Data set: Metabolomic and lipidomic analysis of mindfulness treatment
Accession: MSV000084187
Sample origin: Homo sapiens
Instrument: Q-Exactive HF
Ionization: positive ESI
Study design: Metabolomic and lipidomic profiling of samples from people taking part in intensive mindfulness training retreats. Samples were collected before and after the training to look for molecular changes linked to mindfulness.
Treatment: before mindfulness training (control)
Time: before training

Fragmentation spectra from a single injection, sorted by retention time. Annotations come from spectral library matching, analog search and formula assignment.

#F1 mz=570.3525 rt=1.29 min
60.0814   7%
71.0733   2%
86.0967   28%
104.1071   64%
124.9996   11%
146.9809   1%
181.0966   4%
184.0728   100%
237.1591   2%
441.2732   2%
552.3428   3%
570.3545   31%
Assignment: LPC 22:5, C30H52NO7P, [M+H]+; lysophosphatidylcholine by its class-specific fragments. Double-bond position and branching are not determined.
Peaks:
  570.3545 precursor
  184.0728 C5H15NO4P+
  124.9996 C2H6O4P+
  104.1071 C5H14NO+
  86.0967 C5H12N+
  60.0814 C3H10N+

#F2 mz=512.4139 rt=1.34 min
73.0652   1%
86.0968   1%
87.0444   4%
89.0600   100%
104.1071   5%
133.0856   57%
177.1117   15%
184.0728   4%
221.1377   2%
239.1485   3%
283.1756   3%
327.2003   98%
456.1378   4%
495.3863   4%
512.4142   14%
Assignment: Likely formula C26H54O8 ([M+NH4]+, ion C26H58NO8+). (p = 0.95).
Peaks:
  512.4142 precursor
  327.2003 C14H31O8+
  177.1117 C8H17O4+
  133.0856 C6H13O3+
  89.0600 C4H9O2+
Structure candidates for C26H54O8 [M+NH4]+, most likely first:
  Dodecylheptaglycol, CCCCCCCCCCCCOCCOCCOCCOCCOCCOCCOCCO, p=0.30
  CCCCCCCCCCC(C)OCCOCCOCCOCCOCCOCCOCCO (in silico), p=0.05
  other, p=0.65

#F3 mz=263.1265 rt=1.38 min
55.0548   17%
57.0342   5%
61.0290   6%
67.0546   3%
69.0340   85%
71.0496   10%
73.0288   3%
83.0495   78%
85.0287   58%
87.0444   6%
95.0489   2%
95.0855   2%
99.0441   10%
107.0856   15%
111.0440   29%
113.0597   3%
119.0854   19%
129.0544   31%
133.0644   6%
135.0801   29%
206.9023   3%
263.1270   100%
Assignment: Composition C15H19O4+; not identified further. (p = 0.97).
Peaks:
  263.1270 precursor
  135.0801 C9H11O+
  133.0644 C9H9O+
  129.0544 C6H9O3+
  119.0854 C9H11+
  111.0440 C6H7O2+
  107.0856 C8H11+
  99.0441 C5H7O2+
  87.0444 C4H7O2+
  85.0287 C4H5O2+
  83.0495 C5H7O+
  71.0496 C4H7O+
  69.0340 C4H5O+
  61.0290 C2H5O2+
  57.0342 C3H5O+
  55.0548 C4H7+

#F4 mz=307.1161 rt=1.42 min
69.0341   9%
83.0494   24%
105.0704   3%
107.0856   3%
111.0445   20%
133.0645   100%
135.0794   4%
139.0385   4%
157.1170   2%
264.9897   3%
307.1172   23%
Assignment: Composition C16H19O6+; not identified further. (p = 0.96).
Peaks:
  307.1172 precursor
  139.0385 C7H7O3+
  133.0645 C9H9O+
  111.0445 C6H7O2+
  83.0494 C5H7O+
  69.0341 C4H5O+

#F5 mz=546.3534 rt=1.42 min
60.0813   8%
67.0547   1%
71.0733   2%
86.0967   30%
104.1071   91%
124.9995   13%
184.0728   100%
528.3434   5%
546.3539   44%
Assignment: Level 3: LPC 20:3 | C28H52NO7P | [M+H]+.
Peaks:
  546.3539 precursor
  528.3434 C28H51NO6P+ (H2O lost)
  184.0728 C5H15NO4P+
  124.9995 C2H6O4P+
  104.1071 C5H14NO+
  86.0967 C5H12N+
  60.0813 C3H10N+

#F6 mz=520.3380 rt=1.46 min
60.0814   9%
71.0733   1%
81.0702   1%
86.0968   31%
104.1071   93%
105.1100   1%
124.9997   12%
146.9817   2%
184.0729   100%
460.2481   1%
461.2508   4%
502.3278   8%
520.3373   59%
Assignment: Likely formula C26H50NO7P ([M+H]+, ion C26H51NO7P+). Likely class: Glycerophospholipids. (p = 0.97).
Peaks:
  520.3373 precursor
  502.3278 C26H49NO6P+ (H2O lost)
  184.0729 C5H15NO4P+
  124.9997 C2H6O4P+
  104.1071 C5H14NO+
  86.0968 C5H12N+
  60.0814 C3H10N+

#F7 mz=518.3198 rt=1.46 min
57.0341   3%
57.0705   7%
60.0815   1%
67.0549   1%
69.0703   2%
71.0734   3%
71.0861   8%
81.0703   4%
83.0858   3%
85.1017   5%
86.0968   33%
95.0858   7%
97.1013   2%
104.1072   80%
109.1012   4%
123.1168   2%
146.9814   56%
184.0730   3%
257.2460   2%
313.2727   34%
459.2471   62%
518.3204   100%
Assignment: [M+Na]+ of LPC 16:0, C24H50NO7P; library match, given at the level the spectrum supports.
Peaks:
  518.3204 precursor
  459.2471 C21H41NaO7P+ (C3H9N lost)
  313.2727 C19H37O3+
  146.9814 C2H5NaO4P+
  123.1168 C9H15+
  109.1012 C8H13+
  104.1072 C5H14NO+
  97.1013 C7H13+
  95.0858 C7H11+
  86.0968 C5H12N+
  85.1017 C6H13+
  83.0858 C6H11+
  81.0703 C6H9+
  71.0861 C5H11+
  69.0703 C5H9+
  67.0549 C5H7+
  60.0815 C3H10N+
  57.0705 C4H9+
  57.0341 C3H5O+

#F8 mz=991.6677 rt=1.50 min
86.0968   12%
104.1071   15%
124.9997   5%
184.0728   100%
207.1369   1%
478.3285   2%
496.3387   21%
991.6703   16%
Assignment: Composition C48H101N2O14P2+; not identified further. (p = 0.98).
Peaks:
  991.6703 precursor
  184.0728 C5H15NO4P+
  124.9997 C2H6O4P+
  104.1071 C5H14NO+
  86.0968 C5H12N+

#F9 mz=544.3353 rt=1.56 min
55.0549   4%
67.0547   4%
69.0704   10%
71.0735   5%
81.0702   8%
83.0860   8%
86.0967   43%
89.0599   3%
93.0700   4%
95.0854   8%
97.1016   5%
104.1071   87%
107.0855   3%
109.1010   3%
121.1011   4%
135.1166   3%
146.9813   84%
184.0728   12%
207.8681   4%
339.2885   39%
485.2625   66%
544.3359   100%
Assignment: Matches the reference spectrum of LPC 18:1: C26H52NO7P, ion [M+Na]+. (lysophosphatidylcholine).
Peaks:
  544.3359 precursor
  485.2625 C23H43NaO7P+ (C3H9N lost)
  146.9813 C2H5NaO4P+
  135.1166 C10H15+
  109.1010 C8H13+
  104.1071 C5H14NO+
  97.1016 C7H13+
  95.0854 C7H11+
  86.0967 C5H12N+
  83.0860 C6H11+
  81.0702 C6H9+

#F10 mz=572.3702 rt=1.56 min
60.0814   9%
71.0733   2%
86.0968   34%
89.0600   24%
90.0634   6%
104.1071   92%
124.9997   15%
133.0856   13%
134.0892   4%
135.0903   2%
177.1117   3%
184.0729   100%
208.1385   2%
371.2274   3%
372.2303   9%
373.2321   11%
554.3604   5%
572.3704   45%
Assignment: Level 3: LPC 22:4 | C30H54NO7P | [M+H]+. The chain is known only by its carbons and double bonds.
Peaks:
  572.3704 precursor
  554.3604 C30H53NO6P+ (H2O lost)
  372.2303 C19H35NO4P+
  184.0729 C5H15NO4P+
  124.9997 C2H6O4P+
  104.1071 C5H14NO+
  86.0968 C5H12N+
  60.0814 C3H10N+

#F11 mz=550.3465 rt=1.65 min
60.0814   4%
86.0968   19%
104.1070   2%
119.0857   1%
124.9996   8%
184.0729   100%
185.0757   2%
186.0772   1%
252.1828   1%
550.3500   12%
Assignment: Composition C27H53NO8P+; not identified further. (p = 1.00).
Peaks:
  550.3500 precursor
  184.0729 C5H15NO4P+
  124.9996 C2H6O4P+
  86.0968 C5H12N+

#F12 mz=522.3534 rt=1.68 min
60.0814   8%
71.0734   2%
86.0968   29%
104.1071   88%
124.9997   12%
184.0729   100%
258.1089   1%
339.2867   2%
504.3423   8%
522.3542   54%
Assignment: Fragments are those of a lysophosphatidylcholine. Mass fits LPC 18:1, C26H52NO7P, as [M+H]+. The chain is known only by its carbons and double bonds.
Peaks:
  522.3542 precursor
  184.0729 C5H15NO4P+
  124.9997 C2H6O4P+
  104.1071 C5H14NO+
  86.0968 C5H12N+
  60.0814 C3H10N+

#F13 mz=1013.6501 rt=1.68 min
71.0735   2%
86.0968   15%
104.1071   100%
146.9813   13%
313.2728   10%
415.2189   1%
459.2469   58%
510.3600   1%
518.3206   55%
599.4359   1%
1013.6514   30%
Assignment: Composition C48H100N2NaO14P2+; not identified further. Likely class: Glycerophospholipids. (p = 0.99).
Peaks:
  1013.6514 precursor
  313.2728 C19H37O3+
  146.9813 C2H5NaO4P+
  104.1071 C5H14NO+
  86.0968 C5H12N+

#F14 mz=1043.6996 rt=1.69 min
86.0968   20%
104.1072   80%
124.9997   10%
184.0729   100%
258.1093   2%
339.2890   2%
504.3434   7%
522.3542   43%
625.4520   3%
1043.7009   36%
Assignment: Composition C52H105N2O14P2+; not identified further. Likely class: Glycerophospholipids. (p = 0.99).
Peaks:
  1043.7009 precursor
  504.3434 C26H51NO6P+
  184.0729 C5H15NO4P+
  124.9997 C2H6O4P+
  104.1072 C5H14NO+
  86.0968 C5H12N+

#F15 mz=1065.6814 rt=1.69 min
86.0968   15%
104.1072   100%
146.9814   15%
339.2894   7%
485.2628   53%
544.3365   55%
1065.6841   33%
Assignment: Composition C52H104N2NaO14P2+; not identified further. Likely class: Glycerophospholipids. (p = 0.99).
Peaks:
  1065.6841 precursor
  146.9814 C2H5NaO4P+
  104.1072 C5H14NO+
  86.0968 C5H12N+

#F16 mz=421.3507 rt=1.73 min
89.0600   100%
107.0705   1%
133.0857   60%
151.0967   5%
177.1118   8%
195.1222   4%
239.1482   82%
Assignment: Likely formula C23H48O6 ([M+H]+, ion C23H49O6+). Likely class: Organooxygen compounds. (p = 0.95).
Peaks:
  239.1482 C10H23O6+
  151.0967 C6H15O4+
Structure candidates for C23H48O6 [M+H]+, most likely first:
  2-[2-[2-[2-(2-tridecoxyethoxy)ethoxy]ethoxy]ethoxy]ethanol, CCCCCCCCCCCCCOCCOCCOCCOCCOCCO, p=0.46
  CC(C)CC(C)CC(C)CC(C)COCCOCCOCCOCCOCCO, p=0.04
  CC(C)CC(C)CCCC(C)CCOCCOCCOCCOCCOCCO, p=0.03
  other, p=0.47

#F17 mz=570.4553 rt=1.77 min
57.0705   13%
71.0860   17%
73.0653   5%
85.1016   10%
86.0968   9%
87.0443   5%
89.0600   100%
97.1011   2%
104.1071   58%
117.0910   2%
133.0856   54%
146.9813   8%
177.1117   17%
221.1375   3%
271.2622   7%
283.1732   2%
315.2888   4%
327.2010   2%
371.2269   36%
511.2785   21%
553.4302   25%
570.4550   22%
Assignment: Ion formula probably C29H64NO9+. (p = 0.61).
Peaks:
  570.4550 precursor
  553.4302 C29H61O9+ (NH3 lost)
  371.2269 C16H35O9+
  177.1117 C8H17O4+
  133.0856 C6H13O3+
  89.0600 C4H9O2+
  87.0443 C4H7O2+
  85.1016 C6H13+
  73.0653 C4H9O+
  71.0860 C5H11+
  57.0705 C4H9+

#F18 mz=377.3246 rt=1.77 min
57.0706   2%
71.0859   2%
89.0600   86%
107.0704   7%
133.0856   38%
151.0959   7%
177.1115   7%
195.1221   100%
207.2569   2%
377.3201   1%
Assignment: Likely formula C21H44O5 ([M+H]+, ion C21H45O5+). Likely class: Organooxygen compounds. (p = 0.98).
Peaks:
  195.1221 C8H19O5+
  151.0959 C6H15O4+
  107.0704 C4H11O3+
Structure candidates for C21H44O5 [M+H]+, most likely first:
  2-[2-[2-(2-tridecoxyethoxy)ethoxy]ethoxy]ethanol, CCCCCCCCCCCCCOCCOCCOCCOCCO, p=0.46
  2-[2-[2-[2-(11-methyldodecoxy)ethoxy]ethoxy]ethoxy]ethanol, CC(C)CCCCCCCCCCOCCOCCOCCOCCO, p=0.03
  other, p=0.51

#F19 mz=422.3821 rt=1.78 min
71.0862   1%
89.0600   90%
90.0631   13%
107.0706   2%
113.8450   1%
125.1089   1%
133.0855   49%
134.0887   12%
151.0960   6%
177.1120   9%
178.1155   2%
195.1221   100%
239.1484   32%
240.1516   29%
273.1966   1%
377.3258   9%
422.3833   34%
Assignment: Likely formula C23H48O5 ([M+NH4]+, ion C23H52NO5+). (p = 0.91).
Peaks:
  422.3833 precursor
  377.3258 C21H45O5+ (C2H7N lost)
  195.1221 C8H19O5+
  151.0960 C6H15O4+
Structure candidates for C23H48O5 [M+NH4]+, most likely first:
  2-[2-[2-(2-pentadecoxyethoxy)ethoxy]ethoxy]ethanol, CCCCCCCCCCCCCCCOCCOCCOCCOCCO, p=0.48
  other, p=0.52

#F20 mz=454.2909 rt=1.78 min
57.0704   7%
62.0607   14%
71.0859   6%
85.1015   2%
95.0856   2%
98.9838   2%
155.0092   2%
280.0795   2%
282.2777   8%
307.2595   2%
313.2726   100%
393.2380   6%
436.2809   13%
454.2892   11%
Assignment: LPE 16:0, C21H44NO7P, [M+H]+; lysophosphatidylethanolamine by its class-specific fragments.
Peaks:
  454.2892 precursor
  436.2809 C21H43NO6P+ (H2O lost)
  313.2726 C19H37O3+
  71.0859 C5H11+
  62.0607 C2H8NO+
  57.0704 C4H9+
